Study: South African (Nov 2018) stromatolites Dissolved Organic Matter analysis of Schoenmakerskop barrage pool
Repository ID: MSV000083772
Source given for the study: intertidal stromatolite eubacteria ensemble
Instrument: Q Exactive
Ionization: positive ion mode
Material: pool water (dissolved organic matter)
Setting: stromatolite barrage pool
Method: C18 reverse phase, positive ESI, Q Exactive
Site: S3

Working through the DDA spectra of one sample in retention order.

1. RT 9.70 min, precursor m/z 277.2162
- 81.0700;52% "C6H9+ (loss of C12H20O2)"
- 93.0698;60% "C7H9+ (loss of C11H20O2)"
- 95.0855;64% "C7H11+ (loss of C11H18O2)"
- 107.0854;67% "C8H11+ (loss of C10H18O2)"
- 109.1011;62% "C8H13+ (loss of C10H16O2)"
- 119.0854;65% "C9H11+ (loss of C9H18O2)"
- 121.1011;76%
- 133.1011;68%
- 147.1167;47% "C11H15+ (loss of C7H14O2)"
- 159.1168;46% "C12H15+ (loss of C6H14O2)"
- 203.1430;99% "C14H19O+ (loss of C4H10O)"
- 259.1694;59%
- 259.2055;100% "C18H27O+ (loss of H2O)"
- 277.2155;98% "C18H29O2+ (precursor)"
Identity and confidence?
Ion formula C18H29O2+; adduct and structure open.

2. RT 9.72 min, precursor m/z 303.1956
- 81.0700;35% "C6H9+"
- 93.0699;32% "C7H9+"
- 95.0856;48% "C7H11+"
- 107.0855;39% "C8H11+ (loss of C11H16O3)"
- 109.1012;39% "C8H13+ (loss of C11H14O3)"
- 119.0855;37% "C9H11+ (loss of C10H16O3)"
- 121.1011;30%
- 133.1011;31%
- 135.0804;49% "C9H11O+ (loss of C10H16O2)"
- 161.0961;54% "C11H13O+ (loss of C8H14O2)"
- 187.1117;32% "C13H15O+ (loss of C6H12O2)"
- 189.1272;29% "C13H17O+ (loss of C6H10O2)"
- 285.1859;38%
- 303.1963;100% "C19H27O3+ (precursor)"
Annotation?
Ion formula C19H27O3+; adduct and structure open.

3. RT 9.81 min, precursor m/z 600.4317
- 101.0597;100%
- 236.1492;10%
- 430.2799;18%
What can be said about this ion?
No annotation.

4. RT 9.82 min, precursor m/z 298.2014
- 86.0965;24%
- 137.0960;100% "C9H13O+ (loss of C7H15NO3)"
- 141.0544;6% "C7H9O3+ (loss of C9H19NO)"
- 179.1065;24% "C11H15O2+ (loss of C5H13NO2)"
- 197.1169;8% "C11H17O3+ (loss of C5H11NO)"
What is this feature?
Ion formula C16H28NO4+; adduct and structure open.

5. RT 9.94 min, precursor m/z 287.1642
- 81.0700;15% "C6H9+"
- 93.0698;12% "C7H9+ (loss of C11H14O3)"
- 95.0855;14% "C7H11+ (loss of C11H12O3)"
- 105.0698;11% "C8H9+ (loss of C10H14O3)"
- 107.0855;12% "C8H11+ (loss of C10H12O3)"
- 109.1011;16% "C8H13+ (loss of C10H10O3)"
- 133.1010;16%
- 135.0803;12% "C9H11O+ (loss of C9H12O2)"
- 135.1167;12% "C10H15+ (loss of C8H8O3)"
- 139.0388;12% "C7H7O3+ (loss of C11H16)"
- 165.0546;100% "C9H9O3+ (loss of C9H14)"
- 231.1015;15% "C14H15O3+ (loss of C4H8)"
- 232.1093;13% "C14H16O3+•"
- 287.1643;69% "C18H23O3+ (precursor)"
Which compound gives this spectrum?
Ion formula C18H23O3+; adduct and structure open.

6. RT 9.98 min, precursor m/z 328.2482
- 81.0700;30% "C6H9+"
- 86.0965;100% "C5H12N+"
- 95.0855;35% "C7H11+"
- 132.1019;61% "C6H14NO2+ (loss of C12H20O2)"
- 137.1324;23% "C10H17+ (loss of C8H17NO4)"
- 155.1430;18%
- 264.2322;5% "C17H30NO+ (loss of CH2O2 + H2O)"
- 282.2427;55% "C17H32NO2+ (loss of CH2O2)"
- 310.2376;10% "C18H32NO3+ (loss of H2O)"
- 328.2487;16% "C18H34NO4+ (precursor)"
Best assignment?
Level 3: related to the [M+H]+ ion of 3-hydroxydecanoyl leucine, CCCCCCCC(O)CC(=O)NC(CC(C)C)C(=O)O, with +C2H2 (+26.0157 Da). 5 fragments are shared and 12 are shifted. So [M+H]+ of C18H33NO4. Reads as C2H2 more (two carbons and a double bond). The formula is firmer than the structure.

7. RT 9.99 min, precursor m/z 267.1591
- 81.0700;6% "C6H9+ (loss of C9H14O4)"
- 95.0855;9% "C7H11+ (loss of C8H12O4)"
- 109.0647;6% "C7H9O+ (loss of C8H14O3)"
- 109.1011;8% "C8H13+ (loss of C7H10O4)"
- 121.1011;7%
- 123.0803;8% "C8H11O+ (loss of C7H12O3)"
- 147.1167;6% "C11H15+ (loss of C4H8O4)"
- 165.1274;7% "C11H17O+ (loss of C4H6O3)"
- 179.1429;100% "C12H19O+ (loss of C3H4O3)"
- 211.0757;6%
- 211.1326;23% "C12H19O3+ (loss of C3H4O)"
- 239.1640;13% "C14H23O3+ (loss of CO)"
- 249.1849;7%
- 267.1589;34% "C15H23O4+ (precursor)"
Which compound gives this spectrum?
Ion formula C15H23O4+; adduct and structure open.

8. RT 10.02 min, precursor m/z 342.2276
- 107.0855;9% "C8H11+"
- 149.0960;39% "C10H13O+ (loss of C8H19NO4)"
- 191.1064;22%
- 201.1635;18% "C15H21+ (loss of C3H11NO5)"
- 215.1430;10% "C15H19O+ (loss of C3H13NO4)"
- 219.1015;10%
- 229.1586;52% "C16H21O+ (loss of C2H11NO4)"
- 247.1692;37% "C16H23O2+ (loss of C2H9NO3)"
- 257.1534;24% "C17H21O2+ (loss of CH11NO3)"
- 275.1640;95% "C17H23O3+ (loss of CH9NO2)"
- 279.1953;100% "C17H27O3+ (loss of CH5NO2)"
- 293.1745;58% "C17H25O4+ (loss of CH7NO)"
- 311.1850;25% "C17H27O5+ (loss of CH5N)"
- 325.2008;44% "C18H29O5+ (loss of NH3)"
Best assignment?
Ion C18H32NO5+, likely [M+NH4]+ of C18H28O5; structure open.

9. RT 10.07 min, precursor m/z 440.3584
- 81.0700;17% "C6H9+"
- 93.0699;16% "C7H9+"
- 95.0856;20% "C7H11+"
- 107.0855;18% "C8H11+"
- 109.1013;21% "C8H13+"
- 115.1117;54% "C7H15O+"
- 117.0910;42% "C6H13O2+"
- 121.1011;17%
- 133.1012;17%
- 150.0775;18%
- 173.1535;100% "C10H21O2+"
- 373.1790;23%
- 391.1918;18%
- 423.2564;28%
What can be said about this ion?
Ion C22H50NO7+, likely [M+NH4]+ of C22H46O7; structure open.
Chance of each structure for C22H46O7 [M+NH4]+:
CCCCOCC(C)OCC(C)OCC(C)OCC(C)OCC(C)OCC(C)O, p=0.24
CCCCOC(C)COC(C)COC(C)COC(C)COC(C)COC(C)CO, p=0.07
none of these, p=0.69

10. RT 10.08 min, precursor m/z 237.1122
- 111.0440;36% "C6H7O2+ (loss of C7H10O2)"
- 111.0803;12% "C7H11O+ (loss of C6H6O3)"
- 125.0232;8% "C6H5O3+ (loss of C7H12O)"
- 125.0596;13% "C7H9O2+ (loss of C6H8O2)"
- 135.0439;9% "C8H7O2+ (loss of C5H10O2)"
- 153.0545;44% "C8H9O3+ (loss of C5H8O)"
- 163.0388;13% "C9H7O3+ (loss of C4H10O)"
- 181.0494;74% "C9H9O4+ (loss of C4H8)"
- 181.1221;12% "C11H17O2+ (loss of C2O2)"
- 191.1065;25% "C12H15O2+ (loss of CH2O2)"
- 195.1013;18% "C11H15O3+ (loss of C2H2O)"
- 209.1171;100% "C12H17O3+ (loss of CO)"
- 219.1015;14% "C13H15O3+ (loss of H2O)"
- 237.1120;69% "C13H17O4+ (precursor)"
What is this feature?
Ion formula C13H17O4+; adduct and structure open.

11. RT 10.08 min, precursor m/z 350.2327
- 95.0491;30% "C6H7O+"
- 97.0284;15% "C5H5O2+"
- 99.0440;58% "C5H7O2+"
- 109.1012;19% "C8H13+"
- 111.0440;74% "C6H7O2+"
- 151.1116;26% "C10H15O+ (loss of C10H17NO3)"
- 163.0753;22% "C10H11O2+ (loss of C10H21NO2)"
- 181.0858;83% "C10H13O3+ (loss of C10H19NO)"
- 191.0701;31% "C11H11O3+ (loss of C9H21NO)"
- 209.0807;100% "C11H13O4+ (loss of C9H19N)"
- 217.1588;24% "C15H21O+ (loss of C5H11NO3)"
- 227.0913;38%
- 315.1953;15% "C20H27O3+ (loss of H2O + NH3)"
- 333.2058;26% "C20H29O4+ (loss of NH3)"
Identity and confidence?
Ion C20H32NO4+, likely [M+NH4]+ of C20H28O4; structure open.

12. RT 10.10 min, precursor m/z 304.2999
- 91.0542;41% "C7H7+"
- 151.1117;2%
- 152.1153;2%
- 212.2372;26% "C14H30N+ (loss of C7H8)"
- 214.1306;3%
- 304.2998;100% "C21H38N+ (precursor)"
Annotation?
[M]+ of C21H38N: Benzododecinium, CCCCCCCCCCCC[N+](C)(C)Cc1ccccc1, or an isomer much like it. Class: Benzene and substituted derivatives.
Chance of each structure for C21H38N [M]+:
Benzododecinium, CCCCCCCCCCCC[N+](C)(C)Cc1ccccc1, p=0.94
none of these, p=0.06

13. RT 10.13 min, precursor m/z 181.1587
- 79.0544;2% "C6H7+ (loss of C6H14O)"
- 81.0700;5% "C6H9+ (loss of C6H12O)"
- 83.0492;4% "C5H7O+ (loss of C7H14)"
- 83.0856;1% "C6H11+ (loss of C6H10O)"
- 93.0699;7% "C7H9+ (loss of C5H12O)"
- 95.0855;3% "C7H11+ (loss of C5H10O)"
- 97.0648;14% "C6H9O+ (loss of C6H12)"
- 97.1011;2% "C7H13+ (loss of C5H8O)"
- 99.0804;1% "C6H11O+ (loss of C6H10)"
- 107.0855;5% "C8H11+ (loss of C4H10O)"
- 111.0804;12% "C7H11O+ (loss of C5H10)"
- 121.1011;3%
- 125.0960;10% "C8H13O+ (loss of C4H8)"
- 181.1586;100% "C12H21O+ (precursor)"
Identity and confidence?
Ion formula C12H21O+; adduct and structure open.

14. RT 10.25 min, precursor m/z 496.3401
- 86.0965;17% "C5H12N+"
- 104.1069;83% "C5H14NO+"
- 124.9997;7% "C2H6O4P+"
- 184.0733;100% "C5H15NO4P+"
- 478.3289;9% "C24H49NO6P+ (loss of H2O)"
- 496.3405;22% "C24H51NO7P+ (precursor)"
Annotation?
LPC 16:0, C24H50NO7P, [M+H]+; lysophosphatidylcholine by its class-specific fragments.

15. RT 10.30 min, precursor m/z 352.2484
- 99.0440;9% "C5H7O2+"
- 109.0647;8% "C7H9O+"
- 135.0804;8% "C9H11O+"
- 151.1117;66% "C10H15O+"
- 165.0909;15% "C10H13O2+ (loss of C10H21NO2)"
- 179.1065;14% "C11H15O2+ (loss of C9H19NO2)"
- 187.1117;14% "C13H15O+ (loss of C7H19NO3)"
- 193.1222;28% "C12H17O2+ (loss of C8H17NO2)"
- 195.1015;48% "C11H15O3+ (loss of C9H19NO)"
- 209.1171;8% "C12H17O3+ (loss of C8H17NO)"
- 213.1272;77%
- 245.1535;11%
- 271.1691;19% "C18H23O2+ (loss of C2H11NO2)"
- 303.1954;100% "C19H27O3+ (loss of CH7NO)"
What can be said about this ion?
Ion C20H34NO4+, likely [M+NH4]+ of C20H30O4; structure open.

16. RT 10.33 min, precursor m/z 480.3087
- 81.0700;17% "C6H9+"
- 83.0856;10% "C6H11+"
- 93.0699;13% "C7H9+"
- 95.0855;20% "C7H11+"
- 97.0649;9% "C6H9O+"
- 107.0855;17% "C8H11+"
- 109.1012;14% "C8H13+"
- 119.0856;9% "C9H11+"
- 121.1012;20%
- 133.1011;9%
- 135.1168;14% "C10H15+"
- 145.1013;9% "C11H13+"
- 308.2948;30% "C20H38NO+ (loss of C3H9O6P)"
- 339.2894;100% "C21H39O3+ (loss of C2H8NO4P)"
Which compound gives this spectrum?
LPE 18:1, C23H46NO7P, [M+H]+; lysophosphatidylethanolamine by its class-specific fragments.

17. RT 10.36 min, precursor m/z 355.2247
- 83.0856;23% "C6H11+"
- 98.9841;33% "H4O4P+"
- 101.0960;36% "C6H13O+"
- 124.9997;9% "C2H6O4P+"
- 143.0103;19% "C2H8O5P+"
- 199.0728;100% "C6H16O5P+ (loss of C10H20O)"
- 255.1354;23% "C10H24O5P+ (loss of C6H12O)"
- 299.1616;11% "C12H28O6P+ (loss of C4H8)"
- 355.2246;8% "C16H36O6P+ (precursor)"
What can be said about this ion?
Ion C16H36O6P+, likely [M+H]+ of C16H35O6P; structure open.
Chance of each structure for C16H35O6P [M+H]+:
CCCCOCCOP(=O)(OCCCC)OCCOCCCC (in silico), p=0.22
none of these, p=0.78

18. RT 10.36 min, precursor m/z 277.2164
- 119.0854;8% "C9H11+ (loss of C9H18O2)"
- 121.1011;18%
- 135.0803;9% "C9H11O+ (loss of C9H18O)"
- 161.0960;100% "C11H13O+ (loss of C7H16O)"
- 165.0545;30%
- 173.1324;12% "C13H17+ (loss of C5H12O2)"
- 175.1116;25% "C12H15O+ (loss of C6H14O)"
- 179.1065;23% "C11H15O2+ (loss of C7H14)"
- 191.1428;60% "C13H19O+ (loss of C5H10O)"
- 203.1064;51%
- 217.1587;12% "C15H21O+ (loss of C3H8O)"
- 221.1171;58%
- 259.2055;16% "C18H27O+ (loss of H2O)"
- 277.2159;28% "C18H29O2+ (precursor)"
What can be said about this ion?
Ion formula C18H29O2+; adduct and structure open.

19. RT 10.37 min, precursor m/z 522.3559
- 86.0965;17% "C5H12N+"
- 104.1070;71% "C5H14NO+"
- 124.9998;7% "C2H6O4P+"
- 184.0733;100% "C5H15NO4P+"
- 504.3452;8% "C26H51NO6P+ (loss of H2O)"
- 522.3565;19% "C26H53NO7P+ (precursor)"
Annotation?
Lipid: LPC 18:1 (C26H52NO7P, [M+H]+).

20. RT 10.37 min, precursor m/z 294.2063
- 161.0960;41% "C11H13O+ (loss of C6H15NO2)"
- 165.0545;21% "C9H9O3+ (loss of C8H19N)"
- 175.1116;11% "C12H15O+ (loss of C5H13NO2)"
- 179.1064;11% "C11H15O2+ (loss of C6H13NO)"
- 203.1064;43%
- 221.1171;100% "C13H17O3+ (loss of C4H11N)"
Identity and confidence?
Ion formula C17H28NO3+; adduct and structure open.

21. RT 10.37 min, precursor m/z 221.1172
- 137.0596;14% "C8H9O2+ (loss of C5H8O)"
- 161.0960;100% "C11H13O+ (loss of C2H4O2)"
- 165.0545;86% "C9H9O3+ (loss of C4H8)"
- 175.1116;23% "C12H15O+ (loss of CH2O2)"
- 179.1064;72% "C11H15O2+ (loss of C2H2O)"
- 193.1221;5% "C12H17O2+ (loss of CO)"
- 203.1064;21% "C13H15O2+ (loss of H2O)"
- 221.1171;75% "C13H17O3+ (precursor)"
Identity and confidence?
Ion formula C13H17O3+; adduct and structure open.

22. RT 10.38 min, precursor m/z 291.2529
- 85.1013;27% "C6H13+"
- 89.0597;100%
- 107.0702;6% "C4H11O3+ (loss of C12H24O)"
- 133.0858;19%
- 151.0965;28% "C6H15O4+ (loss of C10H20)"
Best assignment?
Ion C16H35O4+, likely [M+H]+ of C16H34O4; structure open.
Chance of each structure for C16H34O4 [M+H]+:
2-[2-(2-decoxyethoxy)ethoxy]ethanol, CCCCCCCCCCOCCOCCOCCO, p=0.30
2-[2-[2-(8-methylnonoxy)ethoxy]ethoxy]ethanol, CC(C)CCCCCCCOCCOCCOCCO, p=0.16
2-[2-[2-(7-methylnonoxy)ethoxy]ethoxy]ethanol, CCC(C)CCCCCCOCCOCCOCCO, p=0.06
2-[2-[2-(3-methylnonoxy)ethoxy]ethoxy]ethanol, CCCCCCC(C)CCOCCOCCOCCO, p=0.06
none of these, p=0.42

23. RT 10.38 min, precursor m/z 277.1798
- 161.0960;100% "C11H13O+ (loss of C6H12O2)"
- 163.0752;7% "C10H11O2+ (loss of C7H14O)"
- 165.0545;34% "C9H9O3+ (loss of C8H16)"
- 175.1116;27% "C12H15O+ (loss of C5H10O2)"
- 179.1065;22% "C11H15O2+ (loss of C6H10O)"
- 191.1428;5% "C13H19O+ (loss of C4H6O2)"
- 203.1064;71% "C13H15O2+ (loss of C4H10O)"
- 219.1379;9% "C14H19O2+ (loss of C3H6O)"
- 221.1171;75% "C13H17O3+ (loss of C4H8)"
What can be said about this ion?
Ion formula C17H25O3+; adduct and structure open.

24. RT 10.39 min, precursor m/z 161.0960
- 91.0542;5% "C7H7+ (loss of C4H6O)"
- 93.0698;2% "C7H9+ (loss of C4H4O)"
- 105.0699;25% "C8H9+ (loss of C3H4O)"
- 117.0696;1% "C9H9+ (loss of C2H4O)"
- 119.0854;4% "C9H11+ (loss of C2H2O)"
- 121.0647;3% "C8H9O+ (loss of C3H4)"
- 128.0618;2%
- 131.0853;3% "C10H11+ (loss of CH2O)"
- 133.0649;3%
- 133.1011;22%
- 143.0857;2% "C11H11+ (loss of H2O)"
- 146.0726;7% "C10H10O+•"
- 161.0961;100% "C11H13O+ (precursor)"
What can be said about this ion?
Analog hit: 4-Phenyl-3-buten-2-one | CC(=O)C=Cc1ccccc1 | [M+H]+ | delta +14.0157 | +CH2. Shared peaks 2, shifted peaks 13. Ion C11H13O+, neutral C11H12O. Suggests one more CH2 (methylated form or homolog). The scaffold is a hypothesis. Possibly an in-source product of 18.

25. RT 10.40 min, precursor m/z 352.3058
- 81.0700;34% "C6H9+"
- 85.0649;15% "C5H9O+"
- 85.1012;22% "C6H13+"
- 89.0597;100%
- 95.0855;17% "C7H11+"
- 107.0491;16% "C7H7O+"
- 107.0855;16% "C8H11+"
- 109.1012;21% "C8H13+"
- 123.1167;20% "C9H15+"
- 133.0859;42%
- 185.1536;20% "C11H21O2+ (loss of C7H21NO3)"
- 195.1226;55% "C8H19O5+ (loss of C10H23N)"
- 303.2319;25%
- 335.2795;42% "C18H39O5+ (loss of NH3)"
What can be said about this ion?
Ion C18H42NO5+, likely [M+NH4]+ of C18H38O5; structure open. Class: Organooxygen compounds.
Chance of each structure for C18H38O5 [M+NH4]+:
2-[2-[2-(2-decoxyethoxy)ethoxy]ethoxy]ethanol, CCCCCCCCCCOCCOCCOCCOCCO, p=0.19
none of these, p=0.81

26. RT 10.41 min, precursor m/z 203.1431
- 119.0854;3% "C9H11+ (loss of C5H8O)"
- 157.1012;5% "C12H13+ (loss of C2H6O)"
- 161.0960;3% "C11H13O+ (loss of C3H6)"
- 161.1324;3% "C12H17+ (loss of C2H2O)"
- 170.1089;11% "C13H14+•"
- 185.1323;30% "C14H17+ (loss of H2O)"
- 203.1429;100% "C14H19O+ (precursor)"
Annotation?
Ion formula C14H19O+; adduct and structure open.

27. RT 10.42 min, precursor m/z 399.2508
- 83.0856;26% "C6H11+"
- 98.9841;18% "H4O4P+"
- 101.0960;37% "C6H13O+"
- 124.9997;7% "C2H6O4P+"
- 143.0103;17% "C2H8O5P+"
- 199.0728;100% "C6H16O5P+"
- 299.1617;37% "C12H28O6P+ (loss of C6H12O)"
- 399.2505;6% "C18H40O7P+ (precursor)"
Annotation?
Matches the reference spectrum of Tri(butoxyethyl)phosphate. Formula C18H39O7P, ion [M+H]+, structure CCCCOCCOP(=O)(OCCOCCCC)OCCOCCCC.

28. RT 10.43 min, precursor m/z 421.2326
- 141.0884;2% "C6H14NaO2+"
- 146.9816;39% "C2H5NaO4P+"
- 203.0440;8% "C6H13NaO4P+"
- 221.0548;13% "C6H15NaO5P+"
- 321.1435;33% "C12H27NaO6P+ (loss of C6H12O)"
- 421.2323;100% "C18H39NaO7P+ (precursor)"
What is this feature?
Ion C18H39NaO7P+, likely [M+Na]+ of C18H39O7P; structure open.
Chance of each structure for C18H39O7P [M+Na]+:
Tri(butoxyethyl)phosphate, CCCCOCCOP(=O)(OCCOCCCC)OCCOCCCC, p=0.17
none of these, p=0.83

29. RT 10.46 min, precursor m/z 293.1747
- 107.0855;3% "C8H11+ (loss of C9H14O4)"
- 111.0440;5% "C6H7O2+ (loss of C11H18O2)"
- 149.0961;3% "C10H13O+ (loss of C7H12O3)"
- 149.1324;3% "C11H17+ (loss of C6H8O4)"
- 153.0546;6% "C8H9O3+ (loss of C9H16O)"
- 163.1116;3% "C11H15O+ (loss of C6H10O3)"
- 173.0960;3% "C12H13O+ (loss of C5H12O3)"
- 181.0494;17% "C9H9O4+ (loss of C8H16)"
- 191.1065;9% "C12H15O2+ (loss of C5H10O2)"
- 209.1171;21% "C12H17O3+ (loss of C5H8O)"
- 219.1016;6% "C13H15O3+ (loss of C4H10O)"
- 237.1121;62% "C13H17O4+ (loss of C4H8)"
- 251.1276;7% "C14H19O4+ (loss of C3H6)"
- 293.1746;100% "C17H25O4+ (precursor)"
Identity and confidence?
Ion formula C17H25O4+; adduct and structure open.

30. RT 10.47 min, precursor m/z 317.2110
- 81.0700;18% "C6H9+"
- 83.0492;11% "C5H7O+"
- 95.0854;11% "C7H11+"
- 107.0855;97% "C8H11+"
- 109.1011;34% "C8H13+"
- 111.0439;12% "C6H7O2+"
- 121.1011;12%
- 125.0960;24% "C8H13O+ (loss of C12H16O2)"
- 135.0803;56% "C9H11O+ (loss of C11H18O2)"
- 153.0909;55% "C9H13O2+ (loss of C11H16O)"
- 165.1273;46% "C11H17O+ (loss of C9H12O2)"
- 233.1536;13% "C15H21O2+ (loss of C5H8O)"
- 299.2005;18% "C20H27O2+ (loss of H2O)"
- 317.2108;100% "C20H29O3+ (precursor)"
Identity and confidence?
Ion formula C20H29O3+; adduct and structure open.
